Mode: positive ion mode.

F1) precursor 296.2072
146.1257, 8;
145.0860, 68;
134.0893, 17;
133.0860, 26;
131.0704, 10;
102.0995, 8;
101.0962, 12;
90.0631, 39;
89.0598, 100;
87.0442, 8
Likely formula C13H26O6 ([M+NH4]+, ion C13H30NO6+). Estimated probability 0.99. Observed at 5.8 min.
Fragment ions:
- 145.0860: C7H13O3+
- 131.0704: C6H11O3+
- 101.0962: C6H13O+
- 89.0598: C4H9O2+
- 87.0442: C4H7O2+

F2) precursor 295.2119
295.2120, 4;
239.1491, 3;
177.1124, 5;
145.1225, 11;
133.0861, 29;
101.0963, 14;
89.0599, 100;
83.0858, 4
The ion is C14H31O6+. Estimated probability 1.00. Observed at 5.9 min.
Fragment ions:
- 295.2120: C14H31O6+ precursor
- 177.1124: C8H17O4+
- 145.1225: C8H17O2+
- 101.0963: C6H13O+
- 89.0599: C4H9O2+

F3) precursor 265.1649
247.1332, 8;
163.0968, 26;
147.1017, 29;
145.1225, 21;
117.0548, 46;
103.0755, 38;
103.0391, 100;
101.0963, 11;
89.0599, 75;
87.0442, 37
Likely formula C12H24O6 ([M+H]+, ion C12H25O6+). Estimated probability 0.98. Observed at 5.9 min.
Fragment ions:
- 163.0968: C7H15O4+
- 147.1017: C7H15O3+
- 145.1225: C8H17O2+
- 117.0548: C5H9O3+
- 103.0755: C5H11O2+
- 103.0391: C4H7O3+
- 101.0963: C6H13O+
- 89.0599: C4H9O2+
- 87.0442: C4H7O2+
Structure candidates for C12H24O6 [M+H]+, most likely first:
- 18% 2-[2-[2-(2-butoxyethoxy)ethoxy]ethoxy]acetic acid, CCCCOCCOCCOCCOCC(=O)O
- 82% other

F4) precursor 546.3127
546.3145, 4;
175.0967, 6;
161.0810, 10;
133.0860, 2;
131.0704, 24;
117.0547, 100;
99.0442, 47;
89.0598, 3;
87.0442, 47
Likely formula C23H44O13 ([M+NH4]+, ion C23H48NO13+). Class: Carboxylic acids and derivatives. Estimated probability 0.99. Observed at 5.9 min.
Fragment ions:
- 546.3145: C23H48NO13+ precursor
- 175.0967: C8H15O4+
- 161.0810: C7H13O4+
- 131.0704: C6H11O3+
- 117.0547: C5H9O3+
- 99.0442: C5H7O2+
- 87.0442: C4H7O2+
Structure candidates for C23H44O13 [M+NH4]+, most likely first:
- 18% COC(=O)CCOCCOCCOCCOCCOCCOCCOCCOCCOCCC(=O)O
- 6% COC(=O)CCOCCOCCOCCOCCOCCOCCOCCOCCOCC(=O)OC
- 76% other

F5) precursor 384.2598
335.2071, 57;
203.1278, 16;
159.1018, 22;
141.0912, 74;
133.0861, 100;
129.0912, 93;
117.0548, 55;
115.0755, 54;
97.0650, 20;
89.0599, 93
Likely formula C17H34O8 ([M+NH4]+, ion C17H38NO8+). Estimated probability 0.99. Observed at 5.9 min.
Fragment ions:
- 335.2071: C16H31O7+ (CH7NO lost)
- 203.1278: C10H19O4+
- 159.1018: C8H15O3+
- 141.0912: C8H13O2+
- 129.0912: C7H13O2+
- 117.0548: C5H9O3+
- 115.0755: C6H11O2+
- 97.0650: C6H9O+
- 89.0599: C4H9O2+

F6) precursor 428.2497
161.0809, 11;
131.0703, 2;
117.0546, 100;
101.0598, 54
Likely formula C18H34O10 ([M+NH4]+, ion C18H38NO10+). Estimated probability 0.94. Observed at 5.9 min.
Fragment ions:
- 161.0809: C7H13O4+
- 117.0546: C5H9O3+
- 101.0598: C5H9O2+
Structure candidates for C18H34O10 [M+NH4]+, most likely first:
- 7% COC(=O)COCCOCCOCCOCCOCCOCCOCC(C)=O (in silico)
- 6% CCOC(=O)CCOCCOCCOCCOCCOCCOCC(=O)OC
- 87% other

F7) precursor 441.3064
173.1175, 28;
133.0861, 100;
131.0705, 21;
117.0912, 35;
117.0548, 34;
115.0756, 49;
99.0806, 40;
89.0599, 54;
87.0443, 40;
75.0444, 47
Likely formula C21H44O9 ([M+H]+, ion C21H45O9+). Estimated probability 0.97. Observed at 5.9 min.
Fragment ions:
- 173.1175: C9H17O3+
- 131.0705: C6H11O3+
- 117.0912: C6H13O2+
- 117.0548: C5H9O3+
- 115.0756: C6H11O2+
- 99.0806: C6H11O+
- 89.0599: C4H9O2+
- 87.0443: C4H7O2+
- 75.0444: C3H7O2+

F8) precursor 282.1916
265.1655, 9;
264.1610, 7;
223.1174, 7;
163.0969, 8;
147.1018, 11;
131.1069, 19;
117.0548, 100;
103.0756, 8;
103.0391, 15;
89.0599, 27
Likely formula C12H24O6 ([M+NH4]+, ion C12H28NO6+). Estimated probability 1.00. Observed at 5.9 min.
Fragment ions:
- 265.1655: C12H25O6+ (NH3 lost)
- 223.1174: C9H19O6+ (C3H9N lost)
- 163.0969: C7H15O4+
- 147.1018: C7H15O3+
- 131.1069: C7H15O2+
- 117.0548: C5H9O3+
- 103.0756: C5H11O2+
- 103.0391: C4H7O3+
- 89.0599: C4H9O2+

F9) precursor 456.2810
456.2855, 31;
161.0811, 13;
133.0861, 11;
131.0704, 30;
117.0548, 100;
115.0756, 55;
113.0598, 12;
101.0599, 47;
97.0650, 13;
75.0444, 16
Likely formula C20H38O10 ([M+NH4]+, ion C20H42NO10+). Class: Carboxylic acids and derivatives. Estimated probability 0.94. Observed at 5.9 min.
Fragment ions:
- 456.2855: C20H42NO10+ precursor
- 161.0811: C7H13O4+
- 131.0704: C6H11O3+
- 117.0548: C5H9O3+
- 115.0756: C6H11O2+
- 113.0598: C6H9O2+
- 101.0599: C5H9O2+
- 97.0650: C6H9O+
- 75.0444: C3H7O2+

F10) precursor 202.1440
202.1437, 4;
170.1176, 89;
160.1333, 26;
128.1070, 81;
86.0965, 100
The ion is C10H20NO3+. Class: Carboxylic acids and derivatives. Estimated probability 1.00. Observed at 5.9 min.
Fragment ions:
- 202.1437: C10H20NO3+ precursor
- 170.1176: C9H16NO2+ (CH4O lost)
- 160.1333: C8H18NO2+ (C2H2O lost)
- 128.1070: C7H14NO+ (C3H6O2 lost)
- 86.0965: C5H12N+

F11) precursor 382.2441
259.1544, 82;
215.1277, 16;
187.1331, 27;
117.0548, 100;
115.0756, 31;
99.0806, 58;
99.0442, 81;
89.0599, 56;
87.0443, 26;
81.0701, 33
Likely formula C17H32O8 ([M+NH4]+, ion C17H36NO8+). Estimated probability 0.91. Observed at 6.0 min.
Fragment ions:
- 187.1331: C10H19O3+
- 117.0548: C5H9O3+
- 115.0756: C6H11O2+
- 99.0806: C6H11O+
- 99.0442: C5H7O2+
- 89.0599: C4H9O2+
- 87.0443: C4H7O2+
- 81.0701: C6H9+

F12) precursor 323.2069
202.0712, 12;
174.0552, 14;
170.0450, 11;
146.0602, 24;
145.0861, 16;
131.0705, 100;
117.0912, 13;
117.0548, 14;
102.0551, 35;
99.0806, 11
The ion is C15H31O7+. This ion alone may not settle the call. Estimated probability 0.93. Observed at 6.0 min.
Fragment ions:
- 145.0861: C7H13O3+
- 131.0705: C6H11O3+
- 117.0912: C6H13O2+
- 117.0548: C5H9O3+
- 99.0806: C6H11O+

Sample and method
Source given for the study: environmental samples
Mass spectrometer: Q Exactive
Study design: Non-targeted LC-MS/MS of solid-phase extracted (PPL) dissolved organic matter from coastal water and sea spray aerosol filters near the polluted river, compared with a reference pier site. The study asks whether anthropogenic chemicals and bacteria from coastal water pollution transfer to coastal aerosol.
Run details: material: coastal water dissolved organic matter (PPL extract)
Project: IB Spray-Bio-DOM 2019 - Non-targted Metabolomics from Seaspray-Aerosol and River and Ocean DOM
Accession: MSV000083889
